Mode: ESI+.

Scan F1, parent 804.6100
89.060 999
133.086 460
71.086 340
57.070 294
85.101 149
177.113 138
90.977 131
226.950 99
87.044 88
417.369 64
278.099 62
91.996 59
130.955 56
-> Likely formula C40H82O14 ([M+NH4]+, ion C40H86NO14+). Likely class: Organooxygen compounds. It comes off at 296 s.
Structure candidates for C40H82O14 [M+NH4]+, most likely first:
CCCCCCCCCCCCCCOCCOCCOCCOCCOCCOCCOCCOCCOCCOCCOCCOCCOCCO: 0.51
not listed: 0.49
Fragment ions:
177.113 C8H17O4+
133.086 C6H13O3+
89.060 C4H9O2+
87.044 C4H7O2+
85.101 C6H13+
71.086 C5H11+
57.070 C4H9+

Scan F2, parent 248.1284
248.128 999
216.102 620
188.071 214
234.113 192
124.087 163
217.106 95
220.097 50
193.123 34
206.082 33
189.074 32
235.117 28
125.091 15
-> Likely formula C14H17NO3 ([M+H]+, ion C14H18NO3+). It comes off at 248 s.
Fragment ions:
248.128 C14H18NO3+ (precursor)
234.113 C13H16NO3+
220.097 C12H14NO3+
216.102 C13H14NO2+
206.082 C11H12NO3+
193.123 C12H17O2+
188.071 C11H10NO2+

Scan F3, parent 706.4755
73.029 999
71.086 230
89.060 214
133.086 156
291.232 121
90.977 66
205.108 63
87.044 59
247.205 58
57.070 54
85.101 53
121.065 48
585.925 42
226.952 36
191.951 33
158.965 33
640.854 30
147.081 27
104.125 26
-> Likely formula C36H64O12 ([M+NH4]+, ion C36H68NO12+). It comes off at 282 s.
Structure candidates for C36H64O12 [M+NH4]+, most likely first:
CCCCCCCCCc1ccc(OCCOCCOCCOCCOCCOCCOCCOCCOCCOCCOC=O)cc1 (in silico): 0.15
CCCCCCCCCc1ccc(OCCOCCOCCOCCOCCOCCOCCOCCOCCOCC(=O)OC)cc1: 0.08
CCCCCCCCCc1ccc(OCCOCCOCCOCCOCCOCCOCCOCCOCCOCCC(=O)O)cc1: 0.07
not listed: 0.70
Fragment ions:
291.232 C19H31O2+
247.205 C17H27O+
205.108 C9H17O5+
133.086 C6H13O3+
121.065 C8H9O+
89.060 C4H9O2+
87.044 C4H7O2+
85.101 C6H13+
73.029 C3H5O2+
71.086 C5H11+
57.070 C4H9+

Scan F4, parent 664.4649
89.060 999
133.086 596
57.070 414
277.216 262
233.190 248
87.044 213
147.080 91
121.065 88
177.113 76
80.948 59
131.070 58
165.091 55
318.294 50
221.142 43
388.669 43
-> Likely formula C34H62O11 ([M+NH4]+, ion C34H66NO11+). It comes off at 251 s.
Structure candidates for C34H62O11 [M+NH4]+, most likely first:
Oxtoxynol-10, CC(C)(C)CC(C)(C)c1ccc(OCCOCCOCCOCCOCCOCCOCCOCCOCCOCCO)cc1: 0.48
CCCCCCCCc1ccc(OCCOCCOCCOCCOCCOCCOCCOCCOCCOCCO)cc1: 0.10
not listed: 0.42
Fragment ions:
277.216 C18H29O2+
233.190 C16H25O+
177.113 C8H17O4+
165.091 C10H13O2+
147.080 C10H11O+
133.086 C6H13O3+
131.070 C6H11O3+
121.065 C8H9O+
89.060 C4H9O2+
87.044 C4H7O2+
57.070 C4H9+

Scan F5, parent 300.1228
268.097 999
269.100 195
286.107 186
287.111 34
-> Likely formula C17H17NO4 ([M+H]+, ion C17H18NO4+). Likely class: Coumarins and derivatives. It comes off at 197 s.
Structure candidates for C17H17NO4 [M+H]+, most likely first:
COC(=O)c1cc2cc3c4c(c2oc1=O)CCCN4CCC3 (in silico): 0.20
not listed: 0.80
Fragment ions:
286.107 C16H16NO4+
268.097 C16H14NO3+

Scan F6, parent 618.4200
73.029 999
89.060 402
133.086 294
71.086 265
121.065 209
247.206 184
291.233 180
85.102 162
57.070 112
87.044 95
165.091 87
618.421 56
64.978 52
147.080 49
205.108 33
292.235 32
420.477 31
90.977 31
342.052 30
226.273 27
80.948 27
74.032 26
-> Level 3: related to the [M+NH4]+ ion of Nonoxynol-9, CCCCCCCCCc1ccc(OCCOCCOCCOCCOCCOCCOCCOCCOCCO)cc1, with -CH4 (-16.0313 Da). 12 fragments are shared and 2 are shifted. So [M+NH4]+ of C32H56O10. Treat the relationship as a lead only. It comes off at 282 s.
Fragment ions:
618.421 C32H60NO10+ (precursor)
291.233 C19H31O2+
247.206 C17H27O+
205.108 C9H17O5+
165.091 C10H13O2+
147.080 C10H11O+
133.086 C6H13O3+
121.065 C8H9O+
89.060 C4H9O2+
87.044 C4H7O2+
85.102 C6H13+
73.029 C3H5O2+
71.086 C5H11+
57.070 C4H9+

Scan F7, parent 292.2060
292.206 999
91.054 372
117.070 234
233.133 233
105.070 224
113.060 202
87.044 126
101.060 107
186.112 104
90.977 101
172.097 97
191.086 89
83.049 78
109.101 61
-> Composition C21H26N+; not identified further. Likely class: Dibenzocycloheptenes. It comes off at 181 s.
Fragment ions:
292.206 C21H26N+ (precursor)
233.133 C18H17+
191.086 C15H11+
117.070 C9H9+
109.101 C8H13+
105.070 C8H9+
91.054 C7H7+

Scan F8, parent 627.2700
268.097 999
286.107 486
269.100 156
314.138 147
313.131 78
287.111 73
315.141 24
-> Composition C36H39N2O8+; not identified further. It comes off at 212 s.
Structure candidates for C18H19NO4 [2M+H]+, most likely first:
Coumarin 314, CCOC(=O)c1cc2cc3c4c(c2oc1=O)CCCN4CCC3: 0.30
not listed: 0.70
Fragment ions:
314.138 C18H20NO4+
313.131 C15H21O7+
286.107 C16H16NO4+
268.097 C16H14NO3+

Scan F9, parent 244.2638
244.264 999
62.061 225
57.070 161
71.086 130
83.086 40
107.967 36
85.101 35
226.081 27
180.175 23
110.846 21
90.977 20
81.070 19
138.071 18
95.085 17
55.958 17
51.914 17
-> Likely formula C15H33NO ([M+H]+, ion C15H34NO+). It comes off at 205 s.
Structure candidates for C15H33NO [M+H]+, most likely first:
2-(tridecan-2-ylamino)ethanol, CCCCCCCCCCCC(C)NCCO: 0.15
not listed: 0.85
Fragment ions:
244.264 C15H34NO+ (precursor)
95.085 C7H11+
85.101 C6H13+
83.086 C6H11+
81.070 C6H9+
71.086 C5H11+
62.061 C2H8NO+
57.070 C4H9+

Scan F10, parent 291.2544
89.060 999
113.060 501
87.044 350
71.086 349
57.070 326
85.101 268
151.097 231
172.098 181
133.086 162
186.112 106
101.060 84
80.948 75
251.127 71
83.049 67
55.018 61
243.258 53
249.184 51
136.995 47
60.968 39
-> Likely formula C16H34O4 ([M+H]+, ion C16H35O4+). Likely class: Organooxygen compounds. It comes off at 247 s.
Structure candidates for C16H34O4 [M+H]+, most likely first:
2-[2-(2-decoxyethoxy)ethoxy]ethanol, CCCCCCCCCCOCCOCCOCCO: 0.44
not listed: 0.56
Fragment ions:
151.097 C6H15O4+
113.060 C6H9O2+
101.060 C5H9O2+
87.044 C4H7O2+
85.101 C6H13+
83.049 C5H7O+
71.086 C5H11+
57.070 C4H9+
55.018 C3H3O+

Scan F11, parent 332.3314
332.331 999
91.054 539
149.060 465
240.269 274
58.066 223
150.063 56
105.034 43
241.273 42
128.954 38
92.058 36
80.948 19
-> Composition C23H42N+; not identified further. It comes off at 269 s.
Fragment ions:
332.331 C23H42N+ (precursor)
240.269 C16H34N+
91.054 C7H7+
58.066 C3H8N+

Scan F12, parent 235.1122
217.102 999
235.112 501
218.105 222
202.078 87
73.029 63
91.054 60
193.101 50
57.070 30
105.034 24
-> Composition C17H15O+; not identified further. It comes off at 236 s.
Fragment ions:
235.112 C17H15O+ (precursor)
217.102 C17H13+
193.101 C15H13+
91.054 C7H7+

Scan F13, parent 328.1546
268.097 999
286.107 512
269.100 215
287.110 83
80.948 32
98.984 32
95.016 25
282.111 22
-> Likely formula C19H21NO4 ([M+H]+, ion C19H22NO4+). It comes off at 229 s.
Structure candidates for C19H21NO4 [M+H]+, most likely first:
CC(C)OC(=O)c1cc2cc3c4c(c2oc1=O)CCCN4CCC3: 0.46
CCCOC(=O)c1cc2cc3c4c(c2oc1=O)CCCN4CCC3 (in silico): 0.03
not listed: 0.51
Fragment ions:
286.107 C16H16NO4+
268.097 C16H14NO3+

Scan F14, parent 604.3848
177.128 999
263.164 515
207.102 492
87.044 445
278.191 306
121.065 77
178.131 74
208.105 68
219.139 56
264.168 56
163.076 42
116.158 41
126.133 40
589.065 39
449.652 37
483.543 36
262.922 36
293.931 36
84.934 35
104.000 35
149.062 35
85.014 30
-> Composition C34H54NO8+; not identified further. It comes off at 179 s.
Fragment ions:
278.191 C20H24N+
263.164 C16H23O3+
219.139 C14H19O2+
207.102 C12H15O3+
177.128 C12H17O+
163.076 C10H11O2+
121.065 C8H9O+
87.044 C4H7O2+

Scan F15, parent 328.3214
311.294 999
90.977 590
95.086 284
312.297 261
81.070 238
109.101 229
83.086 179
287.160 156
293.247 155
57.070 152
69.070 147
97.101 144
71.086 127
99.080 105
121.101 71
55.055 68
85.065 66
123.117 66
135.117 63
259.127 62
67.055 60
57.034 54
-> Composition C20H42NO2+; not identified further. It comes off at 311 s.
Structure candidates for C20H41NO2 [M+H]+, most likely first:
NAE 18:0, CCCCCCCCCCCCCCCCCC(=O)NCCO: 0.16
not listed: 0.84
Fragment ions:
311.294 C20H39O2+
135.117 C10H15+
123.117 C9H15+
121.101 C9H13+
109.101 C8H13+
99.080 C6H11O+
97.101 C7H13+
95.086 C7H11+
85.065 C5H9O+
83.086 C6H11+
81.070 C6H9+
71.086 C5H11+
69.070 C5H9+
67.055 C5H7+
57.070 C4H9+
57.034 C3H5O+
55.055 C4H7+

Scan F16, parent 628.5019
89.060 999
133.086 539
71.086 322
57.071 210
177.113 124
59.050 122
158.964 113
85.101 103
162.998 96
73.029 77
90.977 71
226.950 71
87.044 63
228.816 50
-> Likely formula C32H66O10 ([M+NH4]+, ion C32H70NO10+). Likely class: Organooxygen compounds. It comes off at 301 s.
Structure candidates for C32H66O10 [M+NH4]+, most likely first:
CCCCCCCCCCCCCCOCCOCCOCCOCCOCCOCCOCCOCCOCCO: 0.50
not listed: 0.50
Fragment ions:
177.113 C8H17O4+
133.086 C6H13O3+
89.060 C4H9O2+
87.044 C4H7O2+
85.101 C6H13+
73.029 C3H5O2+
71.086 C5H11+
59.050 C3H7O+
57.071 C4H9+

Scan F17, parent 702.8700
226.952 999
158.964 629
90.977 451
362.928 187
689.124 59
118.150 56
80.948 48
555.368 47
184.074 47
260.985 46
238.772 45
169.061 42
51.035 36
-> Unassigned. It comes off at 266 s.

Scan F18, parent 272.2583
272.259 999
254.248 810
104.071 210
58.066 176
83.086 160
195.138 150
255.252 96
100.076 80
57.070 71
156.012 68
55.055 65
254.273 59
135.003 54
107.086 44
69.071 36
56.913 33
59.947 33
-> Composition C16H34NO2+; not identified further. It comes off at 202 s.
Fragment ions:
272.259 C16H34NO2+ (precursor)
254.248 C16H32NO+
107.086 C8H11+
104.071 C4H10NO2+
100.076 C5H10NO+
83.086 C6H11+
69.071 C5H9+
58.066 C3H8N+
57.070 C4H9+
55.055 C4H7+

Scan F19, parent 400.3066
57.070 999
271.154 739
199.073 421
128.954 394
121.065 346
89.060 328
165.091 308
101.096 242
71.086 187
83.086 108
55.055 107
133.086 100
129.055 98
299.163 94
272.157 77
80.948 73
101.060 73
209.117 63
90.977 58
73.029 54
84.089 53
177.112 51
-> Likely formula C22H38O5 ([M+NH4]+, ion C22H42NO5+). Likely class: Benzene and substituted derivatives. It comes off at 253 s.
Structure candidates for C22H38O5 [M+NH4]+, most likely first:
Triton X-45(n=4), CC(C)(C)CC(C)(C)c1ccc(OCCOCCOCCOCCO)cc1: 0.47
not listed: 0.53
Fragment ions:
271.154 C14H23O5+
209.117 C12H17O3+
165.091 C10H13O2+
129.055 C6H9O3+
121.065 C8H9O+
101.096 C6H13O+
101.060 C5H9O2+
83.086 C6H11+
73.029 C3H5O2+
71.086 C5H11+
57.070 C4H9+
55.055 C4H7+

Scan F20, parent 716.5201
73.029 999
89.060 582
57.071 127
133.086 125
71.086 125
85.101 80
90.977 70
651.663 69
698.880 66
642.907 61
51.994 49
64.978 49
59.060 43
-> Likely formula C35H70O13 ([M+NH4]+, ion C35H74NO13+). It comes off at 288 s.
Structure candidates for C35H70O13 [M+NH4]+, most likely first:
CCCCCCCCOCCOCCOCCOCCOCCOCCOCCOCCOCCOCCOCCC(=O)OC(C)(C)C: 0.08
CCCCCCCCCCCCOCCOCCOCCOCCOCCOCCOCCOCCOCCOCCOCCC(=O)O: 0.03
not listed: 0.89
Fragment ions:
133.086 C6H13O3+
89.060 C4H9O2+
85.101 C6H13+
73.029 C3H5O2+
71.086 C5H11+
57.071 C4H9+

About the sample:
Source: Homo sapiens
Instrument: Q Exactive
Study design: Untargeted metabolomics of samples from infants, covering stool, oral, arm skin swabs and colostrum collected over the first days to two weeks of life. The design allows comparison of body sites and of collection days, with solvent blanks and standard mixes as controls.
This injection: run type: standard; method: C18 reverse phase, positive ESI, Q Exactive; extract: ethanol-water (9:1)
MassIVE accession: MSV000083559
